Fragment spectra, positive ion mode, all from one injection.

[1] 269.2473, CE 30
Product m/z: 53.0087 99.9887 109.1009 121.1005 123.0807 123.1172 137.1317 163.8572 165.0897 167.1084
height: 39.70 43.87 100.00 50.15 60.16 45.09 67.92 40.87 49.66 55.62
assignment: - - [C8H13+] [C9H13+] [C8H11O+] [C9H15+] [C10H17+] - - -
What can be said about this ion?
Composition C17H33O2+; not identified further. Estimated probability 0.98. It comes off at 145 s.

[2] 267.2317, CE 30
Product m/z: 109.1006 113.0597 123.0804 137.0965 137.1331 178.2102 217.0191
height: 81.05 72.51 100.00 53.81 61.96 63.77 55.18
assignment: [C8H13+] [C6H9O2+] [C8H11O+] [C9H13O+] [C10H17+] - -
Identity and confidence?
Composition C17H31O2+; not identified further. Estimated probability 0.99. It comes off at 145 s.
Possible structures for C17H30O2 [M+H]+ (probability): Hydroprene, CCOC(=O)C=C(C)C=CCC(C)CCCC(C)C (0.46); Capensifuranone, CCCC(C)CC(C)CC(C)C1OC(=O)C(C)=C1C (0.16); something else (0.38)

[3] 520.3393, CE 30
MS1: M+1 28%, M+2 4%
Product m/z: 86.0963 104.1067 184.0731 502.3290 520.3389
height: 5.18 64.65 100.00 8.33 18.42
assignment: [C5H12N+] [C5H14NO+] [C5H15NO4P+] [C26H49NO6P+ (loss of H2O)] [C26H51NO7P+ (precursor)]
Annotation?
Lipid: LPC 18:2 (C26H50NO7P, [M+H]+). Double-bond position and branching are not determined. It comes off at 146 s.

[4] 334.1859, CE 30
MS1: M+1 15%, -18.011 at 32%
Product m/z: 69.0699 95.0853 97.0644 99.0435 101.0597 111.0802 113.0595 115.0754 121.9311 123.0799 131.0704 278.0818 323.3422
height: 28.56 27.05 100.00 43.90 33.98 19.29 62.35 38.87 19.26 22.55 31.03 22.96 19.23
assignment: [C5H9+] [C7H11+] [C6H9O+] [C5H7O2+] [C5H9O2+] [C7H11O+] [C6H9O2+] [C6H11O2+] - [C8H11O+] [C6H11O3+] - -
Annotation?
Composition C15H28NO7+; not identified further. Estimated probability 0.97. It comes off at 146 s.

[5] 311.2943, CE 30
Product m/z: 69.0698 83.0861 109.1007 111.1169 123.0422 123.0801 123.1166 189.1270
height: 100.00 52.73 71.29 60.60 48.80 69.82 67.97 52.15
assignment: [C5H9+] [C6H11+] [C8H13+] [C8H15+] - [C8H11O+] [C9H15+] -
Which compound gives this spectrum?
Composition C20H39O2+; not identified further. Estimated probability 0.93. It comes off at 146 s.

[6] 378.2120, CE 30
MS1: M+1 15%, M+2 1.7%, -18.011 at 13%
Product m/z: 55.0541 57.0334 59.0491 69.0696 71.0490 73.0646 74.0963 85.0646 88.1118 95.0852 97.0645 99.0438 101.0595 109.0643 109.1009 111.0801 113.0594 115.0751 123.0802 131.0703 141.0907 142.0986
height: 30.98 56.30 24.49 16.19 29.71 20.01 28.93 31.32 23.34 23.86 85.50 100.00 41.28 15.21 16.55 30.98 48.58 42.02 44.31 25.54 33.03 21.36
assignment: [C4H7+] [C3H5O+] [C3H7O+] [C5H9+] [C4H7O+] [C4H9O+] - [C5H9O+] - [C7H11+] [C6H9O+] [C5H7O2+] [C5H9O2+] [C7H9O+] [C8H13+] [C7H11O+] [C6H9O2+] [C6H11O2+] [C8H11O+] [C6H11O3+] [C8H13O2+] -
Identity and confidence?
Composition C17H32NO8+; not identified further. Estimated probability 0.91. It comes off at 147 s.

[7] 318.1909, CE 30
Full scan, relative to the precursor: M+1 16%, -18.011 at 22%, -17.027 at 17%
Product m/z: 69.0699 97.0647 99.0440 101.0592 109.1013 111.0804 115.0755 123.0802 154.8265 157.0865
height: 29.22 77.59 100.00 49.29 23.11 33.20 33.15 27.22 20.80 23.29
assignment: [C5H9+] [C6H9O+] [C5H7O2+] [C5H9O2+] [C8H13+] [C7H11O+] [C6H11O2+] [C8H11O+] - [C8H13O3+]
What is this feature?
Likely formula C15H24O6 ([M+NH4]+, ion C15H28NO6+). Estimated probability 0.87. It comes off at 147 s.

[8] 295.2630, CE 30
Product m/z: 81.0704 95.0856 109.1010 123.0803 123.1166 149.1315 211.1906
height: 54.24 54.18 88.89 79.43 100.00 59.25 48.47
assignment: [C6H9+] [C7H11+] [C8H13+] [C8H11O+] [C9H15+] [C11H17+] -
Best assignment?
Composition C19H35O2+; not identified further. Estimated probability 0.94. It comes off at 148 s.

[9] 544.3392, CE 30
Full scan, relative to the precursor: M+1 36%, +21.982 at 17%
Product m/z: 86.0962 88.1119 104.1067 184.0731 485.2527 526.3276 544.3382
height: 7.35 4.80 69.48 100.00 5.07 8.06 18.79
assignment: [C5H12N+] [C5H14N+] [C5H14NO+] [C5H15NO4P+] - [C28H49NO6P+ (loss of H2O)] [C28H51NO7P+ (precursor)]
Which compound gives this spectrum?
lysophosphatidylcholine; LPC 20:4; C28H50NO7P; [M+H]+. Double-bond position and branching are not determined. It comes off at 149 s.

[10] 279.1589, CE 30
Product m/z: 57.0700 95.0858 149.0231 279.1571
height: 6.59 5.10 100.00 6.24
assignment: [C4H9+] [C7H11+] [C8H5O3+] [C16H23O4+ (precursor)]
Annotation?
Composition C16H23O4+; not identified further. Class: Benzene and substituted derivatives. Estimated probability 1.00. It comes off at 149 s.
Possible structures for C16H22O4 [M+H]+ (probability): Dibutyl phthalate, CCCCOC(=O)c1ccccc1C(=O)OCCCC (0.29); Diisobutyl phthalate, CC(C)COC(=O)c1ccccc1C(=O)OCC(C)C (0.08); Octyl hydrogen phthalate, CCCCCCCCOC(=O)c1ccccc1C(=O)O (0.07); something else (0.56)

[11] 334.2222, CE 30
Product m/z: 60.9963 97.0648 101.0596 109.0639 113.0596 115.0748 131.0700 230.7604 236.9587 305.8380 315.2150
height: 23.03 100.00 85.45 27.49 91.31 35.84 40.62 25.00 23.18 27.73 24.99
assignment: - [C6H9O+] [C5H9O2+] [C7H9O+] [C6H9O2+] [C6H11O2+] [C6H11O3+] - - - -
What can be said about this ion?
Composition C16H32NO6+; not identified further. Estimated probability 0.95. It comes off at 150 s.

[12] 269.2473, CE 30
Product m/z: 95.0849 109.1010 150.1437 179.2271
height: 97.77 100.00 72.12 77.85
assignment: [C7H11+] [C8H13+] - -
Annotation?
Composition C17H33O2+; not identified further. Estimated probability 0.96. It comes off at 151 s.
Possible structures for C17H32O2 [M+H]+ (probability): 2,4-Heptadecanedione, CCCCCCCCCCCCCC(=O)CC(C)=O (0.18); CCOC(OCC)C1CC2CC(C(C)C)C1CC2C (0.07); CC1CC(C(C)(C)C2CCC(O)C(C)C2)CCC1O (0.04); something else (0.71)

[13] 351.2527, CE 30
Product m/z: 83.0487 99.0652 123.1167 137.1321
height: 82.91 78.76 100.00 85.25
assignment: [C5H7O+] - [C9H15+] [C10H17+]
Which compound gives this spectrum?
Composition C21H35O4+; not identified further. Estimated probability 0.90. It comes off at 151 s.
Possible structures for C21H34O4 [M+H]+ (probability): COC1C=C(CCC=C(C)CCC2C(C)(C)CCCC2(C)O)C(=O)O1 (0.18); something else (0.82)

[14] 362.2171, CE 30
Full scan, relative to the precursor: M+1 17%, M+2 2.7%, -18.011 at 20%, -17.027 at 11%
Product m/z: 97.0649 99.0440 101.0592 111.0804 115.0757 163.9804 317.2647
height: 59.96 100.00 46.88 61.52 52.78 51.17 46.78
assignment: [C6H9O+] [C5H7O2+] [C5H9O2+] [C7H11O+] [C6H11O2+] - -
Which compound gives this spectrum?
Composition C17H32NO7+; not identified further. Estimated probability 0.97. It comes off at 152 s.
Possible structures for C17H28O7 [M+NH4]+ (probability): [6-oxo-6-(2-prop-2-enoyloxyethoxy)hexyl] 6-hydroxyhexanoate, C=CC(=O)OCCOC(=O)CCCCCOC(=O)CCCCCO (0.11); C=CC(=O)OCCCOC(C1COC(C)(C)O1)C1COC(C)(C)O1 (0.04); something else (0.85)

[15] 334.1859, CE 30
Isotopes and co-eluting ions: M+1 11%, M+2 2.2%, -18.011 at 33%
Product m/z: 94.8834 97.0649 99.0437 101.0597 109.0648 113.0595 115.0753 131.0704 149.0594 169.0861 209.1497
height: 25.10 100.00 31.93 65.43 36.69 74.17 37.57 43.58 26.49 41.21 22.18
assignment: - [C6H9O+] [C5H7O2+] [C5H9O2+] [C7H9O+] [C6H9O2+] [C6H11O2+] [C6H11O3+] [C9H9O2+] [C9H13O3+] -
Identity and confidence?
Composition C15H28NO7+; not identified further. Estimated probability 0.97. It comes off at 152 s.

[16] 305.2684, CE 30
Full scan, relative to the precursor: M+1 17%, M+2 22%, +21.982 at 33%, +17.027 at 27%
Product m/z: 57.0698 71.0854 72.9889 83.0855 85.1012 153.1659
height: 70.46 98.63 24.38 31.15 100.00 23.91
assignment: [C4H9+] [C5H11+] - [C6H11+] [C6H13+] -
Best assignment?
Likely formula C17H36O4 ([M+H]+, ion C17H37O4+). Class: Organooxygen compounds. Estimated probability 0.96. It comes off at 152 s.
Possible structures for C17H36O4 [M+H]+ (probability): 2-[2-(2-undecoxyethoxy)ethoxy]ethanol, CCCCCCCCCCCOCCOCCOCCO (0.17); 2-[2-[2-(8-methyldecoxy)ethoxy]ethoxy]ethanol, CCC(C)CCCCCCCOCCOCCOCCO (0.13); something else (0.70)

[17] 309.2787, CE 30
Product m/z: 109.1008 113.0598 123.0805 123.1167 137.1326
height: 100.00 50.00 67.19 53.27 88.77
assignment: [C8H13+] [C6H9O2+] [C8H11O+] [C9H15+] [C10H17+]
What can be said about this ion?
Composition C20H37O2+; not identified further. Estimated probability 0.99. It comes off at 153 s.

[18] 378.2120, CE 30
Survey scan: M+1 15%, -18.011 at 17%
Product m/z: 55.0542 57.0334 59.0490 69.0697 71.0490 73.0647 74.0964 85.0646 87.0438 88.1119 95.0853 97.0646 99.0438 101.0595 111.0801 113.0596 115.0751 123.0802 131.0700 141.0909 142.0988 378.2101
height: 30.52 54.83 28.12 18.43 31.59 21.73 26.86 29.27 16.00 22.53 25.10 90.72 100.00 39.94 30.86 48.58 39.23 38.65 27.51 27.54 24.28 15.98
assignment: [C4H7+] [C3H5O+] [C3H7O+] [C5H9+] [C4H7O+] [C4H9O+] - [C5H9O+] [C4H7O2+] - [C7H11+] [C6H9O+] [C5H7O2+] [C5H9O2+] [C7H11O+] [C6H9O2+] [C6H11O2+] [C8H11O+] [C6H11O3+] [C8H13O2+] - [C17H32NO8+ (precursor)]
What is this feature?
Composition C17H32NO8+; not identified further. Estimated probability 0.91. It comes off at 153 s.

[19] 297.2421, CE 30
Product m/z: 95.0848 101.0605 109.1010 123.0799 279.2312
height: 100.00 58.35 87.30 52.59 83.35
assignment: [C7H11+] [C5H9O2+] [C8H13+] [C8H11O+] [C18H31O2+ (loss of H2O)]
Identity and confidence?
Composition C18H33O3+; not identified further. Estimated probability 0.98. It comes off at 153 s.

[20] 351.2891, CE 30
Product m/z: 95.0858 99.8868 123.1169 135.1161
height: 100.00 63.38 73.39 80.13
assignment: [C7H11+] - [C9H15+] [C10H15+]
Which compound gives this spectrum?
Composition C22H39O3+; not identified further. Estimated probability 0.98. It comes off at 154 s.
Possible structures for C22H38O3 [M+H]+ (probability): CC(=O)OCC1CCOC2(C)CCC3C(C)(C)CCCC3(C)C2CC1 (0.09); COC(=O)C1(C)CCCC2(C)C3CC(CO)C(C(C)C)CC3CCC12 (0.07); something else (0.84)

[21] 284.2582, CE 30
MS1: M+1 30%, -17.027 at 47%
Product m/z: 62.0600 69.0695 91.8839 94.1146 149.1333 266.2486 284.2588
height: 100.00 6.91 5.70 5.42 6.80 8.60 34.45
assignment: [C2H8NO+] [C5H9+] - - - - [C17H34NO2+ (precursor)]
Annotation?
[M+H]+ of NAE 15:1, C17H33NO2 (rule-based lipid annotation). The chain is known only by its carbons and double bonds. It comes off at 154 s.

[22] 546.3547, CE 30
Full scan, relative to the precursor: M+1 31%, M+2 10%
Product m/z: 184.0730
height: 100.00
assignment: [C5H15NO4P+]
Identity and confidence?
Composition C28H53NO7P+; not identified further. Class: Glycerophospholipids. Estimated probability 0.99. It comes off at 155 s.

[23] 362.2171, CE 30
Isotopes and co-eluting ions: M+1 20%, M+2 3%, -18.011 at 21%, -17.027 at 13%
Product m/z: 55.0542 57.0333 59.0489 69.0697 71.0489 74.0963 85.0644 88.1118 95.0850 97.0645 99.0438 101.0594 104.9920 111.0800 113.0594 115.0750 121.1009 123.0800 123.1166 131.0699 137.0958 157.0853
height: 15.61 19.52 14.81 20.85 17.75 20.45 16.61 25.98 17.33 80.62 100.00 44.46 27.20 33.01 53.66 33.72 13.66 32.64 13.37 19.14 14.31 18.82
assignment: [C4H7+] [C3H5O+] [C3H7O+] [C5H9+] [C4H7O+] - [C5H9O+] - [C7H11+] [C6H9O+] [C5H7O2+] [C5H9O2+] - [C7H11O+] [C6H9O2+] [C6H11O2+] [C9H13+] [C8H11O+] [C9H15+] [C6H11O3+] [C9H13O+] [C8H13O3+]
Annotation?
Composition C17H32NO7+; not identified further. Estimated probability 0.98. It comes off at 158 s.

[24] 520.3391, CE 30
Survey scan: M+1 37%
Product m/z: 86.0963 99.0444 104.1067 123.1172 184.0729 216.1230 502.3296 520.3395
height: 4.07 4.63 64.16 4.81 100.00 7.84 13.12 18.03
assignment: [C5H12N+] [C5H7O2+] [C5H14NO+] [C9H15+] [C5H15NO4P+] [C10H18NO4+] [C26H49NO6P+ (loss of H2O)] [C26H51NO7P+ (precursor)]
Best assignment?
LPC 18:2, C26H50NO7P, [M+H]+; lysophosphatidylcholine by its class-specific fragments. It comes off at 158 s.

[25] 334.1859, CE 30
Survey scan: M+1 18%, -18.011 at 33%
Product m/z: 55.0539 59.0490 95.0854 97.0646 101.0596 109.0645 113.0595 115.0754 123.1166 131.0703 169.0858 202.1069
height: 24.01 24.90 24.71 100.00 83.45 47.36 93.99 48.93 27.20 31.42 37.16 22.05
assignment: [C4H7+] [C3H7O+] [C7H11+] [C6H9O+] [C5H9O2+] [C7H9O+] [C6H9O2+] [C6H11O2+] [C9H15+] [C6H11O3+] [C9H13O3+] [C9H16NO4+]
What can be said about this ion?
Composition C15H28NO7+; not identified further. Estimated probability 0.97. It comes off at 158 s.

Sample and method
Organism or sample type: Caenorhabditis elegans
Acquired on: Thermo Orbitrap ID-X Tribrid
Medium: NGM plates with OP50, 51 mM NaCl
Genotype: wild type
Time: day 1 adult
Material: whole worms (day 1 adults)
Method: positive mode lipidomics, C18
This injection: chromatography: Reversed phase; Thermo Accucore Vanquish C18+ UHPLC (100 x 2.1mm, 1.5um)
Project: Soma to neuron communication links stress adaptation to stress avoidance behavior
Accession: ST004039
